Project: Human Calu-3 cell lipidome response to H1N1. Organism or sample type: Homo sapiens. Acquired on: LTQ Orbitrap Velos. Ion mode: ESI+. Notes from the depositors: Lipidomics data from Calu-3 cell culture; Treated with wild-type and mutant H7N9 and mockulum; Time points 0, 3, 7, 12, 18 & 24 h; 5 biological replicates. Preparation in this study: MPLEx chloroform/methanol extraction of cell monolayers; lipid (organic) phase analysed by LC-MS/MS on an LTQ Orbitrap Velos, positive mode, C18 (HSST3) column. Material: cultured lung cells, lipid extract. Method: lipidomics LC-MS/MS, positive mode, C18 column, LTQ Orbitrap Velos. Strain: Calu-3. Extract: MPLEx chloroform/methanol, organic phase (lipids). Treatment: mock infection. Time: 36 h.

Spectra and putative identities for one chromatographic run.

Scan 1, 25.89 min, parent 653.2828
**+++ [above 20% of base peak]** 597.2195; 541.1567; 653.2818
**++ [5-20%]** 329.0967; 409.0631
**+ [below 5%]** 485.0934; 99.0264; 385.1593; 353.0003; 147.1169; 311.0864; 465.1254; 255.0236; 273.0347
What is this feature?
Unassigned.

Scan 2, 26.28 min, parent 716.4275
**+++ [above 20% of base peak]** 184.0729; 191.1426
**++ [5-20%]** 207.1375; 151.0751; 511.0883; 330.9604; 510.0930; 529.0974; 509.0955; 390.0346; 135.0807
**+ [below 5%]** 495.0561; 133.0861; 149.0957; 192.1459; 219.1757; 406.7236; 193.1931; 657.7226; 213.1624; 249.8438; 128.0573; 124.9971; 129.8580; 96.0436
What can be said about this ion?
Level 3: PC 32:9 | C40H62NO8P | [M+H]+.
Annotated peaks: 207.1375 C13H19O2+ | 191.1426 C13H19O+ | 184.0729 C5H15NO4P+ | 151.0751 C9H11O2+ | 135.0807 C9H11O+

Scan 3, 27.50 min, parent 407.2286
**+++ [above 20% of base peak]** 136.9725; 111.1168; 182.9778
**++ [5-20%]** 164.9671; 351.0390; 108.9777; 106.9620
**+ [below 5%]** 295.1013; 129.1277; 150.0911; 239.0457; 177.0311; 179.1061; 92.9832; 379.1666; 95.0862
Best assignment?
Ion C20H39O4S2+, likely [M+H]+ of C20H38O4S2; structure open. Estimated probability 0.97.
Annotated peaks: 182.9778 C4H7O4S2+ | 164.9671 C4H5O3S2+ | 136.9725 C3H5O2S2+ | 111.1168 C8H15+ | 108.9777 C2H5OS2+ | 106.9620 C2H3OS2+
Chance of each structure for C20H38O4S2 [M+H]+: CCCCC(CC)COC(=O)CSSCC(=O)OCC(CC)CCCC (14%) | CC(C)CCCCCOC(=O)CSSCC(=O)OCCCCCC(C)C (12%) | octyl 2-[(2-octoxy-2-oxoethyl)disulfanyl]acetate, CCCCCCCCOC(=O)CSSCC(=O)OCCCCCCCC (6%) | not listed (68%)

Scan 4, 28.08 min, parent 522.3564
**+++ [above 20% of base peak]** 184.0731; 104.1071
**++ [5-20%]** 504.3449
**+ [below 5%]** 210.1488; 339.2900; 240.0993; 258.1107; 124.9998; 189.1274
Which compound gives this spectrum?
Fragments are those of a lysophosphatidylcholine. Mass fits LPC 18:1, C26H52NO7P, as [M+H]+.
Annotated peaks: 504.3449 C26H51NO6P+ | 184.0731 C5H15NO4P+ | 104.1071 C5H14NO+

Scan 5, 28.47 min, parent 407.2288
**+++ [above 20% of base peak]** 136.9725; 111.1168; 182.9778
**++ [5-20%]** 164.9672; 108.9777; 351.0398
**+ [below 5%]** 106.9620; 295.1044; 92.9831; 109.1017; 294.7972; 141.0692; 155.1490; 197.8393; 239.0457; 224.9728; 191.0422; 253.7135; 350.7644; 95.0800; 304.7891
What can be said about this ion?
Ion C20H39O4S2+, likely [M+H]+ of C20H38O4S2; structure open. Estimated probability 0.97.
Annotated peaks: 182.9778 C4H7O4S2+ | 164.9672 C4H5O3S2+ | 136.9725 C3H5O2S2+ | 111.1168 C8H15+ | 108.9777 C2H5OS2+ | 106.9620 C2H3OS2+
Chance of each structure for C20H38O4S2 [M+H]+: CCCCC(CC)COC(=O)CSSCC(=O)OCC(CC)CCCC (13%) | CC(C)CCCCCOC(=O)CSSCC(=O)OCCCCCC(C)C (12%) | octyl 2-[(2-octoxy-2-oxoethyl)disulfanyl]acetate, CCCCCCCCOC(=O)CSSCC(=O)OCCCCCCCC (6%) | not listed (69%)

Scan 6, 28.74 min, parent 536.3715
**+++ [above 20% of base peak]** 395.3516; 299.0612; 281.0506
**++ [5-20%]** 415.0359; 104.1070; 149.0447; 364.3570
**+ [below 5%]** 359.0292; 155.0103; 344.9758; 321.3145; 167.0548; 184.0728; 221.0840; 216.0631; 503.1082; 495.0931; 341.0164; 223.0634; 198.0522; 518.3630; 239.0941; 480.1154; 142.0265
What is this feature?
Lipid: LPE 22:1 (C27H54NO7P, [M+H]+).
Annotated peaks: 395.3516 C25H47O3+ | 364.3570 C24H46NO+

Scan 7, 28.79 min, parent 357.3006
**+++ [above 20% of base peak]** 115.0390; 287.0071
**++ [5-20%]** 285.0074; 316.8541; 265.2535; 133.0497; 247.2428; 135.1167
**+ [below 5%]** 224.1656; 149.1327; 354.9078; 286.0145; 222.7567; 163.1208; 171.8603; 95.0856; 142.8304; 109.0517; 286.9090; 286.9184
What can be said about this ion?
Ion C21H41O4+, likely [M+H]+ of C21H40O4; structure open. Estimated probability 0.94.
Annotated peaks: 265.2535 C18H33O+ | 247.2428 C18H31+ | 149.1327 C11H17+ | 135.1167 C10H15+ | 133.0497 C5H9O4+ | 115.0390 C5H7O3+

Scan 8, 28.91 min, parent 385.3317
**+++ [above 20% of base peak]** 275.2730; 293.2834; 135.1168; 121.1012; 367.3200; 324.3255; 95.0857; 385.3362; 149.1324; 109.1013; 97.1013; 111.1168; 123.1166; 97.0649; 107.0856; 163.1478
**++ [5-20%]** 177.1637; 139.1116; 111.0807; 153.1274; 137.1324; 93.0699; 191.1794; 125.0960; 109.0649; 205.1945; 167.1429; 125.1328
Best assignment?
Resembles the [M+H]+ spectrum of MG 18:1 (m/z 357.2999); the precursor differs by +C2H4. Formula C23H44O4, [M+H]+. Likely change: C2H4 more (chain two carbons longer, or two methyls). Treat the relationship as a lead only.
Annotated peaks: 367.3200 C23H43O3+ | 293.2834 C20H37O+ | 275.2730 C20H35+ | 205.1945 C15H25+ | 191.1794 C14H23+ | 177.1637 C13H21+ | 167.1429 C11H19O+ | 163.1478 C12H19+ | 153.1274 C10H17O+ | 149.1324 C11H17+ | 139.1116 C9H15O+ | 137.1324 C10H17+ | 135.1168 C10H15+ | 125.1328 C9H17+ | 125.0960 C8H13O+ | 123.1166 C9H15+ | 121.1012 C9H13+ | 111.1168 C8H15+ | 111.0807 C7H11O+ | 109.1013 C8H13+ | 107.0856 C8H11+ | 97.1013 C7H13+ | 97.0649 C6H9O+ | 95.0857 C7H11+ | 93.0699 C7H9+

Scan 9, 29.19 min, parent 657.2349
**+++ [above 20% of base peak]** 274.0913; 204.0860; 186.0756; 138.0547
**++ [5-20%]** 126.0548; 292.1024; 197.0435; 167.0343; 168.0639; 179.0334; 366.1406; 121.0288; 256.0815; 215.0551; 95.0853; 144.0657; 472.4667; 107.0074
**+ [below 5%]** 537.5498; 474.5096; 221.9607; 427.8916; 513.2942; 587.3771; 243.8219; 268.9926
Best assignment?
[M+H-H2O]+ of 3'-SLN (C25H42N2O19); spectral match. CC(=O)NC1C(O)OC(CO)C(OC2OC(CO)C(O)C(OC3(C(=O)O)CC(O)C(NC(C)=O)C(C(O)C(O)CO)O3)C2O)C1O Could also be 6'-SLN (CC(=O)NC1C(O)OC(CO)C(OC2OC(COC3(C(=O)O)CC(O)C(NC(C)=O)C(C(O)C(O)CO)O3)C(O)C(O)C2O)C1O).
Annotated peaks: 366.1406 C14H24NO10+ | 292.1024 C11H18NO8+ | 274.0913 C11H16NO7+ | 256.0815 C11H14NO6+ | 215.0551 C9H11O6+ | 204.0860 C8H14NO5+ | 197.0435 C9H9O5+ | 186.0756 C8H12NO4+ | 179.0334 C9H7O4+ | 167.0343 C8H7O4+ | 144.0657 C6H10NO3+ | 138.0547 C7H8NO2+ | 126.0548 C6H8NO2+ | 121.0288 C7H5O2+

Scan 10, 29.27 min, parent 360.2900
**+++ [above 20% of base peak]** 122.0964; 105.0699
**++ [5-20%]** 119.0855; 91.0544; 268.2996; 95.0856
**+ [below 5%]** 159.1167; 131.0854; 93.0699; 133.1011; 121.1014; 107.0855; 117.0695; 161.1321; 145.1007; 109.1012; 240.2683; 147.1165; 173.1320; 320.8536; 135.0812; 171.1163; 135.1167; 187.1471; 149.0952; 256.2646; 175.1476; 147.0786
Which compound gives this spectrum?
The ion is C23H38NO2+. Estimated probability 0.99.
Annotated peaks: 159.1167 C12H15+ | 133.1011 C10H13+ | 131.0854 C10H11+ | 122.0964 C8H12N+ | 119.0855 C9H11+ | 105.0699 C8H9+ | 95.0856 C7H11+ | 93.0699 C7H9+ | 91.0544 C7H7+

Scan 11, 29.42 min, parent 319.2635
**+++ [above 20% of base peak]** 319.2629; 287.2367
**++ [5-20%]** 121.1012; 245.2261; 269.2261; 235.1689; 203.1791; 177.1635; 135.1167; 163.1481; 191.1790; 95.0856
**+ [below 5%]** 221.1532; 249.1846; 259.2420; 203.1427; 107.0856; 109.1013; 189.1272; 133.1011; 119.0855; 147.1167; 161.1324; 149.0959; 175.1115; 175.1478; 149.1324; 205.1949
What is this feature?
FA 20:4 methyl ester, C21H34O2, [M+H]+ (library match).
Annotated peaks: 319.2629 C21H35O2+ precursor | 287.2367 C20H31O+ | 269.2261 C20H29+ | 259.2420 C19H31+ | 249.1846 C16H25O2+ | 245.2261 C18H29+ | 235.1689 C15H23O2+ | 221.1532 C14H21O2+ | 205.1949 C15H25+ | 203.1791 C15H23+ | 203.1427 C14H19O+ | 191.1790 C14H23+ | 189.1272 C13H17O+ | 177.1635 C13H21+ | 175.1478 C13H19+ | 175.1115 C12H15O+ | 163.1481 C12H19+ | 161.1324 C12H17+ | 149.1324 C11H17+ | 149.0959 C10H13O+ | 147.1167 C11H15+ | 135.1167 C10H15+ | 133.1011 C10H13+ | 121.1012 C9H13+ | 119.0855 C9H11+ | 109.1013 C8H13+ | 107.0856 C8H11+ | 95.0856 C7H11+

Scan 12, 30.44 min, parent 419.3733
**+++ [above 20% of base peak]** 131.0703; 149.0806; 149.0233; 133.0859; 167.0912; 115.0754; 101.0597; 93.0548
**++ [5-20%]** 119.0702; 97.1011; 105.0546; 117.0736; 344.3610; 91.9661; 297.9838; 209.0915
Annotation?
Ion C24H51O5+, likely [M+H]+ of C24H50O5; structure open. Estimated probability 0.93.
Annotated peaks: 167.0912 C6H15O5+ | 149.0806 C6H13O4+ | 131.0703 C6H11O3+ | 119.0702 C5H11O3+ | 115.0754 C6H11O2+ | 105.0546 C4H9O3+ | 101.0597 C5H9O2+ | 97.1011 C7H13+ | 93.0548 C3H9O3+
Chance of each structure for C24H50O5 [M+H]+: CC(C)CCCCCCCCCCCCCCCOCC(O)COCC(O)CO (17%) | CCCCCCC(C)CCCCCCCCCCOCC(O)COCC(O)CO (10%) | 3-(2-hydroxy-3-octadecoxypropoxy)propane-1,2-diol, CCCCCCCCCCCCCCCCCCOCC(O)COCC(O)CO (8%) | not listed (65%)

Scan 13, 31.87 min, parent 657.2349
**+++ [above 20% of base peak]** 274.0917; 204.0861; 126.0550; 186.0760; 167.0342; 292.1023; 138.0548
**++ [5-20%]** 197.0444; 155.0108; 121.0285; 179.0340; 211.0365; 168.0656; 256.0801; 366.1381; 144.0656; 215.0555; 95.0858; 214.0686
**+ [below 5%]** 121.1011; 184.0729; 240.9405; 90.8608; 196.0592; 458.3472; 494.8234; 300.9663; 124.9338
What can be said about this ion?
Putatively 3'-SLN (C25H42N2O19, [M+H-H2O]+): CC(=O)NC1C(O)OC(CO)C(OC2OC(CO)C(O)C(OC3(C(=O)O)CC(O)C(NC(C)=O)C(C(O)C(O)CO)O3)C2O)C1O Regioisomers cannot be ruled out by MS2.
Annotated peaks: 366.1381 C14H24NO10+ | 292.1023 C11H18NO8+ | 274.0917 C11H16NO7+ | 215.0555 C9H11O6+ | 204.0861 C8H14NO5+ | 197.0444 C9H9O5+ | 186.0760 C8H12NO4+ | 179.0340 C9H7O4+ | 168.0656 C8H10NO3+ | 167.0342 C8H7O4+ | 144.0656 C6H10NO3+ | 138.0548 C7H8NO2+ | 126.0550 C6H8NO2+ | 121.0285 C7H5O2+

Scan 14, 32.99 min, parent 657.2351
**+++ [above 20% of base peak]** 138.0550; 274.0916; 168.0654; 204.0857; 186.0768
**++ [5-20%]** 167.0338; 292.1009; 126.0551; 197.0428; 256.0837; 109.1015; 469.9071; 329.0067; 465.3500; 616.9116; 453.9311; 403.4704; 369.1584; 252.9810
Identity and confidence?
[M+H-H2O]+ of C25H42N2O19: 3'-SLN, CC(=O)NC1C(O)OC(CO)C(OC2OC(CO)C(O)C(OC3(C(=O)O)CC(O)C(NC(C)=O)C(C(O)C(O)CO)O3)C2O)C1O, or an isomer much like it. Likely class: Organooxygen compounds. Estimated probability 0.97.
Annotated peaks: 274.0916 C11H16NO7+ | 204.0857 C8H14NO5+ | 186.0768 C8H12NO4+ | 168.0654 C8H10NO3+ | 167.0338 C8H7O4+ | 138.0550 C7H8NO2+ | 126.0551 C6H8NO2+ | 109.1015 C8H13+
Chance of each structure for C25H42N2O19 [M+H-H2O]+: Adgggg, CC(=O)NC1C(O)CC(OC2C(O)C(CO)OC(OC3C(O)C(CO)OC(O)C3NC(C)=O)C2O)(C(=O)O)OC1C(O)C(O)CO (10%) | beta-Galp-(1->3)-[beta-Neup5Ac-(2->6)]-GalpNAc, CC(=O)NC1C(O)CC(OCC2OC(O)C(NC(C)=O)C(OC3OC(CO)C(O)C(O)C3O)C2O)(C(=O)O)OC1C(O)C(O)CO (9%) | 3'-SLN, CC(=O)NC1C(O)OC(CO)C(OC2OC(CO)C(O)C(OC3(C(=O)O)CC(O)C(NC(C)=O)C(C(O)C(O)CO)O3)C2O)C1O (8%) | CC(=O)NC1C(O)OC(COC2(C(=O)O)CC(O)C(NC(C)=O)C(C(O)C(O)CO)O2)C(OC2OC(CO)C(O)C(O)C2O)C1O (7%) | not listed (66%)

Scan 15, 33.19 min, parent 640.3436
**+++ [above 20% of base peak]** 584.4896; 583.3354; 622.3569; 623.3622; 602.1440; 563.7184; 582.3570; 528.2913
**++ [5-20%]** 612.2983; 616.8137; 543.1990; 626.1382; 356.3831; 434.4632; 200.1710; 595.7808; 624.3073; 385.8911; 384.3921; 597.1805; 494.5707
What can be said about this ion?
No annotation.

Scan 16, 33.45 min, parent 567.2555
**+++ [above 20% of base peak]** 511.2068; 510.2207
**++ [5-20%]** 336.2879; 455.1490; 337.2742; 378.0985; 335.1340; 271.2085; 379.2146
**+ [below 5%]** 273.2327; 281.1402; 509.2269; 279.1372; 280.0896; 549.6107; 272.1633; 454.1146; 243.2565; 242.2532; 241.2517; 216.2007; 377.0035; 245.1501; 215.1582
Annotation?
Unassigned.

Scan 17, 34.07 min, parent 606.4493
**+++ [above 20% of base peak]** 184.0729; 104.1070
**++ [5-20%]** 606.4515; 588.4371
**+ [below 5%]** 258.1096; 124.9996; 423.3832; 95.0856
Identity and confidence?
Fragments are those of a lysophosphatidylcholine. Mass fits LPC 24:1, C32H64NO7P, as [M+H]+.
Annotated peaks: 606.4515 C32H65NO7P+ precursor | 588.4371 C32H63NO6P+ | 184.0729 C5H15NO4P+ | 104.1070 C5H14NO+

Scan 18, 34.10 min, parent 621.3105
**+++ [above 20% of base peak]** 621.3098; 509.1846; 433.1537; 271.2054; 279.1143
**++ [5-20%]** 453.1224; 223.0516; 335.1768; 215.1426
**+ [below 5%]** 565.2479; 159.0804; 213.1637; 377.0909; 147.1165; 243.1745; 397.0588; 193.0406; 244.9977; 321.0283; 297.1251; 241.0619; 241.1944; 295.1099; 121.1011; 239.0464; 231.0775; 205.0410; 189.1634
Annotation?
Ion C33H51O7P2+, likely [M+H]+ of C33H50O7P2; structure open. Estimated probability 0.96.
Annotated peaks: 621.3098 C33H51O7P2+ precursor | 565.2479 C29H43O7P2+ | 509.1846 C25H35O7P2+ | 453.1224 C21H27O7P2+ | 433.1537 C19H31O7P2+ | 397.0588 C17H19O7P2+ | 377.0909 C15H23O7P2+ | 335.1768 C19H28O3P+ | 321.0283 C11H15O7P2+ | 297.1251 C15H22O4P+ | 279.1143 C15H20O3P+ | 271.2054 C19H27O+ | 244.9977 C5H11O7P2+ | 243.1745 C17H23O+ | 241.1944 C18H25+ | 241.0619 C11H14O4P+ | 223.0516 C11H12O3P+ | 215.1426 C15H19O+ | 213.1637 C16H21+ | 159.0804 C11H11O+ | 147.1165 C11H15+
Chance of each structure for C33H50O7P2 [M+H]+: CC(C)(C)c1ccc(OP2OCC3(CO2)COP(=O)(Oc2ccc(C(C)(C)C)cc2C(C)(C)C)OC3)c(C(C)(C)C)c1 (30%) | CC(C)(C)c1ccc(OP2(=O)OCC3(CO2)COP(=O)(c2ccc(C(C)(C)C)cc2C(C)(C)C)OC3)c(C(C)(C)C)c1 (in silico) (4%) | not listed (66%)

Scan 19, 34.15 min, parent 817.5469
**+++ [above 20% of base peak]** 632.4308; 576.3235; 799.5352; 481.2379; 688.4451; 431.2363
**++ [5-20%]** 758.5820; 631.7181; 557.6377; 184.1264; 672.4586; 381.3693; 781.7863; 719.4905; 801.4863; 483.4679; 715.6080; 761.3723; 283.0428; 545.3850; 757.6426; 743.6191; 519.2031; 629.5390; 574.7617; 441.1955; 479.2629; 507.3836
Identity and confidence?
Not annotated.

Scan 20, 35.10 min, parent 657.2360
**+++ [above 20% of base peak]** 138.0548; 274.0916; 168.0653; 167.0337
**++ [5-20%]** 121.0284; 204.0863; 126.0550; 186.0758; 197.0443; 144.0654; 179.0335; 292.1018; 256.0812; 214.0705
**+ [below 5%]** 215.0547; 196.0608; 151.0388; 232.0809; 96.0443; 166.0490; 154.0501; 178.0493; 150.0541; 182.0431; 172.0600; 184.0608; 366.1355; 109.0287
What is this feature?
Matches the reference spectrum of 3'-SLN. Formula C25H42N2O19, ion [M+H-H2O]+, structure CC(=O)NC1C(O)OC(CO)C(OC2OC(CO)C(O)C(OC3(C(=O)O)CC(O)C(NC(C)=O)C(C(O)C(O)CO)O3)C2O)C1O. Alternative with the same formula: 6'-SLN (CC(=O)NC1C(O)OC(CO)C(OC2OC(COC3(C(=O)O)CC(O)C(NC(C)=O)C(C(O)C(O)CO)O3)C(O)C(O)C2O)C1O).
Annotated peaks: 292.1018 C11H18NO8+ | 274.0916 C11H16NO7+ | 256.0812 C11H14NO6+ | 232.0809 C9H14NO6+ | 215.0547 C9H11O6+ | 214.0705 C9H12NO5+ | 204.0863 C8H14NO5+ | 197.0443 C9H9O5+ | 196.0608 C9H10NO4+ | 186.0758 C8H12NO4+ | 184.0608 C8H10NO4+ | 179.0335 C9H7O4+ | 178.0493 C9H8NO3+ | 172.0600 C7H10NO4+ | 168.0653 C8H10NO3+ | 167.0337 C8H7O4+ | 166.0490 C8H8NO3+ | 151.0388 C8H7O3+ | 150.0541 C8H8NO2+ | 144.0654 C6H10NO3+ | 138.0548 C7H8NO2+ | 126.0550 C6H8NO2+ | 121.0284 C7H5O2+ | 96.0443 C5H6NO+

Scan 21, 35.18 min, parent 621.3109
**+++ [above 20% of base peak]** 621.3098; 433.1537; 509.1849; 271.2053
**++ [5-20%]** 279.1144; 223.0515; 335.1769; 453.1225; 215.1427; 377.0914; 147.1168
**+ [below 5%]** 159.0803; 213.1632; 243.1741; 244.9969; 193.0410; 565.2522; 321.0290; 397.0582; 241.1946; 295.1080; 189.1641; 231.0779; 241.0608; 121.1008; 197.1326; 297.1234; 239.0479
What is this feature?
Ion C33H51O7P2+, likely [M+H]+ of C33H50O7P2; structure open. Estimated probability 0.96.
Annotated peaks: 621.3098 C33H51O7P2+ precursor | 509.1849 C25H35O7P2+ | 453.1225 C21H27O7P2+ | 433.1537 C19H31O7P2+ | 377.0914 C15H23O7P2+ | 335.1769 C19H28O3P+ | 321.0290 C11H15O7P2+ | 295.1080 C8H25O7P2+ | 279.1144 C15H20O3P+ | 271.2053 C19H27O+ | 244.9969 C5H11O7P2+ | 243.1741 C17H23O+ | 241.1946 C18H25+ | 231.0779 C10H16O4P+ | 223.0515 C11H12O3P+ | 215.1427 C15H19O+ | 213.1632 C16H21+ | 189.1641 C14H21+ | 159.0803 C11H11O+ | 147.1168 C11H15+
Chance of each structure for C33H50O7P2 [M+H]+: CC(C)(C)c1ccc(OP2OCC3(CO2)COP(=O)(Oc2ccc(C(C)(C)C)cc2C(C)(C)C)OC3)c(C(C)(C)C)c1 (30%) | CC(C)(C)c1ccc(OP2(=O)OCC3(CO2)COP(=O)(c2ccc(C(C)(C)C)cc2C(C)(C)C)OC3)c(C(C)(C)C)c1 (in silico) (4%) | not listed (66%)

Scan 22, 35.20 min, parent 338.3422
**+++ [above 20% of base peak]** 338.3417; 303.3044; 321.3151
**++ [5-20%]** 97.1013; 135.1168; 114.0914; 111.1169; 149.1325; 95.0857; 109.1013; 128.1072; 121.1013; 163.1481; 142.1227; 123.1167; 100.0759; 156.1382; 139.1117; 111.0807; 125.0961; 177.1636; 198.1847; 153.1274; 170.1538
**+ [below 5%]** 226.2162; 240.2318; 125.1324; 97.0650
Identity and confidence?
Ion C22H44NO+, likely [M+H]+ of C22H43NO; structure open. Estimated probability 0.97.
Annotated peaks: 338.3417 C22H44NO+ precursor | 321.3151 C22H41O+ | 303.3044 C22H39+ | 240.2318 C15H30NO+ | 226.2162 C14H28NO+ | 198.1847 C12H24NO+ | 177.1636 C13H21+ | 170.1538 C10H20NO+ | 163.1481 C12H19+ | 156.1382 C9H18NO+ | 153.1274 C10H17O+ | 149.1325 C11H17+ | 142.1227 C8H16NO+ | 139.1117 C9H15O+ | 135.1168 C10H15+ | 128.1072 C7H14NO+ | 125.1324 C9H17+ | 125.0961 C8H13O+ | 123.1167 C9H15+ | 121.1013 C9H13+ | 114.0914 C6H12NO+ | 111.1169 C8H15+ | 111.0807 C7H11O+ | 109.1013 C8H13+ | 100.0759 C5H10NO+ | 97.1013 C7H13+ | 97.0650 C6H9O+ | 95.0857 C7H11+
